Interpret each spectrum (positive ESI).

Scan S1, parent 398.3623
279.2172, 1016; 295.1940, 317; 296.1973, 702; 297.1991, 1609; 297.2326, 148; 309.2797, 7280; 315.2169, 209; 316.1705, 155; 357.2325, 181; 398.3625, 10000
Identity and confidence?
The ion is C24H48NO3+. Class: Fatty Acyls. RT 134 s.
Chance of each structure for C24H48NO3 [M]+: 0.15 CCCCCCCCC=CCCCCCCCC(=O)OCC[N+](C)(C)CCO | 0.85 other
Peak assignments: 309.2797 = C20H37O2+ (C4H11NO lost) | 398.3625 = C24H48NO3+ (precursor)

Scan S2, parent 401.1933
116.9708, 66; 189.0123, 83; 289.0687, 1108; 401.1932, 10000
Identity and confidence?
The ion is C21H30NaO6+. RT 136 s.
Peak assignments: 289.0687 = C13H14NaO6+ | 401.1932 = C21H30NaO6+ (precursor)

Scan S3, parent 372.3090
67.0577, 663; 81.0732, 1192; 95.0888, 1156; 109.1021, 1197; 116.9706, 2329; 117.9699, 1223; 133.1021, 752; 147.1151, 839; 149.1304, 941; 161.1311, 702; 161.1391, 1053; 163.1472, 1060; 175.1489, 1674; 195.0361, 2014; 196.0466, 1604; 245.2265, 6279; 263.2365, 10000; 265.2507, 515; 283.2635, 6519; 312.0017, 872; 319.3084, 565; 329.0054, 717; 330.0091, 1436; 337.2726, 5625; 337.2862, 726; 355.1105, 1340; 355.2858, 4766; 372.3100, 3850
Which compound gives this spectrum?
Lipid MG 18:2 (C21H38O4, [M+NH4]+); chains and positions are not fixed. RT 140 s.
Peak assignments: 109.1021 = C8H13+ | 133.1021 = C10H13+ | 175.1489 = C13H19+ | 245.2265 = C18H29+ | 263.2365 = C18H31O+ | 283.2635 = C18H35O2+ (C3H7NO2 lost) | 337.2726 = C21H37O3+ (H2O + NH3 lost) | 355.2858 = C21H39O4+ (NH3 lost) | 372.3100 = C21H42NO4+ (precursor)

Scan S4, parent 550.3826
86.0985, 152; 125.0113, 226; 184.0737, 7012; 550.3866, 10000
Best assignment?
Lipid LPC 20:1 (C28H56NO7P, [M+H]+); chains and positions are not fixed. RT 143 s.
Peak assignments: 184.0737 = C5H15NO4P+ | 550.3866 = C28H57NO7P+ (precursor)

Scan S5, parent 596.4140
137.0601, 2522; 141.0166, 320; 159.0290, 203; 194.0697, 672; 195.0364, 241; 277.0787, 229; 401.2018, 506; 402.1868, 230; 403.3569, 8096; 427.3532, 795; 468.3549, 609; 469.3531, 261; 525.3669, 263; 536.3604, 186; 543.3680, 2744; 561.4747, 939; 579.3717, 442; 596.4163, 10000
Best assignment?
C33H58NO8+; most likely C33H54O8 as [M+NH4]+. No structure assigned. RT 172 s.
Peak assignments: 137.0601 = C8H9O2+ | 403.3569 = C27H47O2+ | 468.3549 = C23H50NO8+ | 543.3680 = C33H51O6+ (2 H2O + NH3 lost) | 596.4163 = C33H58NO8+ (precursor)

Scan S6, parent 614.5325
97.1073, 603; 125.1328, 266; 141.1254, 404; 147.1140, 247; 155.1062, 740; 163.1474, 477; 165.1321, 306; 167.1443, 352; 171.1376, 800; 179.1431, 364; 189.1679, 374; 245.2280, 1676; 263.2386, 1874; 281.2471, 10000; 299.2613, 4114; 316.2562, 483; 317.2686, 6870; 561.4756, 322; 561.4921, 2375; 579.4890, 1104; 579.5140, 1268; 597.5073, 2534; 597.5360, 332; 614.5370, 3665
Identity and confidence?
The ion is C36H72NO6+. RT 182 s.
Peak assignments: 155.1062 = C9H15O2+ | 171.1376 = C10H19O2+ | 245.2280 = C18H29+ | 263.2386 = C18H31O+ | 281.2471 = C18H33O2+ | 299.2613 = C21H33N+• | 317.2686 = C18H37O4+ | 561.4921 = C36H65O4+ (2 H2O + NH3 lost) | 597.5073 = C36H69O6+ (NH3 lost) | 614.5370 = C36H72NO6+ (precursor)

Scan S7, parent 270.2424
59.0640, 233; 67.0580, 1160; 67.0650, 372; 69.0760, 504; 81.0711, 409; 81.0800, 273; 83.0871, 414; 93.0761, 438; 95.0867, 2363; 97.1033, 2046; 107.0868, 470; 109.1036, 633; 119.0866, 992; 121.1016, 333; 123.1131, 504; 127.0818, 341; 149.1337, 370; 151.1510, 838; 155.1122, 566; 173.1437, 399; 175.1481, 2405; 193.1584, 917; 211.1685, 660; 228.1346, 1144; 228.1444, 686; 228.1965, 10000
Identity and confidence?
The ion is C16H32NO2+. RT 183 s.
Peak assignments: 81.0711 = C6H9+ | 95.0867 = C7H11+ | 107.0868 = C8H11+ | 119.0866 = C9H11+ | 175.1481 = C13H19+ (C3H13NO2 lost) | 193.1584 = C13H21O+ (C3H11NO lost) | 211.1685 = C13H23O2+ (C3H9N lost) | 228.1965 = C13H26NO2+ (C3H6 lost)

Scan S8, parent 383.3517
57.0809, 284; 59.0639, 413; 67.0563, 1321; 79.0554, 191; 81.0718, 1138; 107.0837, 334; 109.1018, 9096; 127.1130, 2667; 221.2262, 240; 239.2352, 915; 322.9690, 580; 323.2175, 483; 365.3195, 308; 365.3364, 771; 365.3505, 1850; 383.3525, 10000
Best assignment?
The ion is C24H47O3+. RT 219 s.
Peak assignments: 109.1018 = C8H13+ | 127.1130 = C8H15O+ | 383.3525 = C24H47O3+ (precursor)

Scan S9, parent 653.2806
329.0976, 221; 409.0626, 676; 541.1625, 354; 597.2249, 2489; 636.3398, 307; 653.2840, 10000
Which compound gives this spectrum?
Formula only (level 4): ion C36H40F3N2O6+; adduct uncertain. RT 224 s.
Peak assignments: 541.1625 = C28H24F3N2O6+ | 597.2249 = C32H32F3N2O6+ (C4H8 lost) | 653.2840 = C36H40F3N2O6+ (precursor)

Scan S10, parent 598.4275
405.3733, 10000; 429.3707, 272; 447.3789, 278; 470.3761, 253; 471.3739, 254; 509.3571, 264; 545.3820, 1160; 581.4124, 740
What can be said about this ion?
C33H60NO8+; most likely C33H56O8 as [M+NH4]+. No structure assigned. RT 235 s.
Chance of each structure for C33H56O8 [M+NH4]+: 0.21 CCCCCCCCCCCCCCCCCCCCCc1cc(O)cc(OC2OC(C(=O)O)C(O)C(O)C2O)c1 (in silico) | 0.79 other
Peak assignments: 405.3733 = C27H49O2+ | 545.3820 = C33H53O6+ (2 H2O + NH3 lost)

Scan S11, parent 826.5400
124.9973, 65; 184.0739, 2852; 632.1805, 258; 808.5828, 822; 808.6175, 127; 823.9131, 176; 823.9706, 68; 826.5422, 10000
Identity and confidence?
phosphatidylcholine; PC 40:10; C48H76NO8P; [M+H]+. RT 295 s.
Peak assignments: 184.0739 = C5H15NO4P+ | 826.5422 = C48H77NO8P+ (precursor)

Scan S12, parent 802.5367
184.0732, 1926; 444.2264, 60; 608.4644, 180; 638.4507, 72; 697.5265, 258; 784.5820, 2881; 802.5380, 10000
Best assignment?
PC 38:8, C46H76NO8P, [M+H]+; phosphatidylcholine by its class-specific fragments. RT 303 s.
Peak assignments: 184.0732 = C5H15NO4P+ | 802.5380 = C46H77NO8P+ (precursor)

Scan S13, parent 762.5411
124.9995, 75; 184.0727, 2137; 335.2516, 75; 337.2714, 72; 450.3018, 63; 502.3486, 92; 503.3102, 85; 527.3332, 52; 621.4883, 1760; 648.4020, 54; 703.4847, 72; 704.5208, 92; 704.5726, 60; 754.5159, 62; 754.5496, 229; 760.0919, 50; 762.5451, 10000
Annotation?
Level 3: PC O-36:7 | C44H76NO7P | [M+H]+. RT 332 s.
Peak assignments: 184.0727 = C5H15NO4P+ | 502.3486 = C30H49NO3P+ | 762.5451 = C44H77NO7P+ (precursor)

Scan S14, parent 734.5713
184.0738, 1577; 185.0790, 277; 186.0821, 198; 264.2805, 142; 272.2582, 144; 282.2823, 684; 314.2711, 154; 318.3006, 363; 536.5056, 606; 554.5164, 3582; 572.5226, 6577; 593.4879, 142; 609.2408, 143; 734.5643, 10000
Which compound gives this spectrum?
[M+H]+ of C40H79NO10. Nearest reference: HexCer 34:0;O4; the fit is partial. Class: hexosylceramide. RT 341 s.
Peak assignments: 272.2582 = C16H34NO2+ | 536.5056 = C34H66NO3+ | 554.5164 = C34H68NO4+ | 572.5226 = C34H70NO5+

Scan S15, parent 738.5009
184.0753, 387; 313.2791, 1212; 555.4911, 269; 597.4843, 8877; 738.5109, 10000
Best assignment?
Lipid: PE 36:5 (C41H72NO8P, [M+H]+). RT 362 s.
Peak assignments: 313.2791 = C22H35N+• | 738.5109 = C41H73NO8P+ (precursor)

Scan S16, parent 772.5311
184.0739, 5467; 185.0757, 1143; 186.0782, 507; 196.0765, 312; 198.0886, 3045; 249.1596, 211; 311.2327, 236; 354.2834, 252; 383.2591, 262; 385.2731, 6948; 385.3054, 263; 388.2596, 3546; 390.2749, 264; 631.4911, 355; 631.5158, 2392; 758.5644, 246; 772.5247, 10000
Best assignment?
The ion is C45H75NO7P+. Class: Glycerophospholipids. RT 375 s.
Peak assignments: 184.0739 = C5H15NO4P+ | 196.0765 = C13H10NO+ | 198.0886 = C6H17NO4P+ | 388.2596 = C20H39NO4P+ | 772.5247 = C45H75NO7P+ (precursor)

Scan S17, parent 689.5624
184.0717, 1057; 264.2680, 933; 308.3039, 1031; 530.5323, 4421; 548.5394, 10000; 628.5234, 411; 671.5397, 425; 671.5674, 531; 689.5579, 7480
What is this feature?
The ion is C38H78N2O6P+. Class: Organic phosphoric acids and derivatives. RT 396 s.
Peak assignments: 264.2680 = C18H34N+ | 530.5323 = C36H68NO+ | 548.5394 = C36H70NO2+ | 689.5579 = C38H78N2O6P+ (precursor)

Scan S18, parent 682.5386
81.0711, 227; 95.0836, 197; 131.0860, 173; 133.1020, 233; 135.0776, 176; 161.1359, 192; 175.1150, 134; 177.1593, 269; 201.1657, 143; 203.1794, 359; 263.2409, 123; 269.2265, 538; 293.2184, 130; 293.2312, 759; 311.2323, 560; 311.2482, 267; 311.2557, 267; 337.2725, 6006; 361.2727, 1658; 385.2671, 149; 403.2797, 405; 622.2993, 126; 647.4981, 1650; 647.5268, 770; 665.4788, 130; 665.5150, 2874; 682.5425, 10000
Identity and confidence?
Tentative composition C43H72NO5+. RT 429 s.
Peak assignments: 203.1794 = C15H23+ | 269.2265 = C20H29+ | 293.2312 = C15H33O5+ | 337.2725 = C21H37O3+ | 361.2727 = C23H37O3+ | 647.5268 = C43H69NO3+• | 665.5150 = C43H69O5+ (NH3 lost) | 682.5425 = C43H72NO5+ (precursor)

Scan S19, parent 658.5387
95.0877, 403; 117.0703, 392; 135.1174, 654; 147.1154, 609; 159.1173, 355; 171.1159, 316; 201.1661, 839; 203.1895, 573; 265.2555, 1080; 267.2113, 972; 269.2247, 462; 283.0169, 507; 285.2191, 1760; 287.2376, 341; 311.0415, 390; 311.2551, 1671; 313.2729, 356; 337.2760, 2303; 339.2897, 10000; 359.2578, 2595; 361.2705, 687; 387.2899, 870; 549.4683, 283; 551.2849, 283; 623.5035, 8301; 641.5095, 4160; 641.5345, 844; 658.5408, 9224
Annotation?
[M+NH4]+ of DG 18:1_20:5, C41H68O5 (rule-based lipid annotation). RT 439 s.
Peak assignments: 135.1174 = C10H15+ | 267.2113 = C20H27+ | 337.2760 = C21H37O3+ | 339.2897 = C21H39O3+ | 359.2578 = C23H35O3+ | 387.2899 = C25H39O3+ | 623.5035 = C41H67O4+ (H2O + NH3 lost) | 658.5408 = C41H72NO5+ (precursor)

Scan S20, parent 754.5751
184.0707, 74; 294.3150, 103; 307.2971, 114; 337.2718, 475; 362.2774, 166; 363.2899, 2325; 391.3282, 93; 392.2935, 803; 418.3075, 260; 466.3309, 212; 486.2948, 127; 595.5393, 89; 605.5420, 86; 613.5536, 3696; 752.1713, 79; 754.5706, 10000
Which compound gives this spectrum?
Tentative: PE O-38:4 (C43H80NO7P, [M+H]+). Sum composition; the individual chains are not resolved. RT 445 s.
Peak assignments: 294.3150 = C20H40N+ | 363.2899 = C23H39O3+ | 466.3309 = C23H49NO6P+ | 613.5536 = C41H73O3+ | 754.5706 = C43H81NO7P+ (precursor)

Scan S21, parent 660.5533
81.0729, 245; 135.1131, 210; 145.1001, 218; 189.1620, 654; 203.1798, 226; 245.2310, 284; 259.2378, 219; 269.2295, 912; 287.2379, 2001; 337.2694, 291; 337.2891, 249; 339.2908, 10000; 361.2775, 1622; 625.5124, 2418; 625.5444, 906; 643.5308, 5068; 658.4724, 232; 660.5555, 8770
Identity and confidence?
The ion is C41H74NO5+. Class: Glycerolipids. RT 459 s.
Peak assignments: 287.2379 = C20H31O+ | 339.2908 = C21H39O3+ | 361.2775 = C26H35N+• | 643.5308 = C41H71O5+ (NH3 lost) | 660.5555 = C41H74NO5+ (precursor)

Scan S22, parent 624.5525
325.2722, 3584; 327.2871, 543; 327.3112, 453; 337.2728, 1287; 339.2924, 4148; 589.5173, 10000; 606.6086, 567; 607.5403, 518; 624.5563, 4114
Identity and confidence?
The ion is C38H74NO5+. Class: Glycerolipids. RT 469 s.
Peak assignments: 337.2728 = C21H37O3+ | 339.2924 = C24H37N+• | 589.5173 = C38H69O4+ (H2O + NH3 lost) | 624.5563 = C38H74NO5+ (precursor)

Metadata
Organism: Homo sapiens
Sample metadata: material: plasma; method: QTOF positive mode
Study: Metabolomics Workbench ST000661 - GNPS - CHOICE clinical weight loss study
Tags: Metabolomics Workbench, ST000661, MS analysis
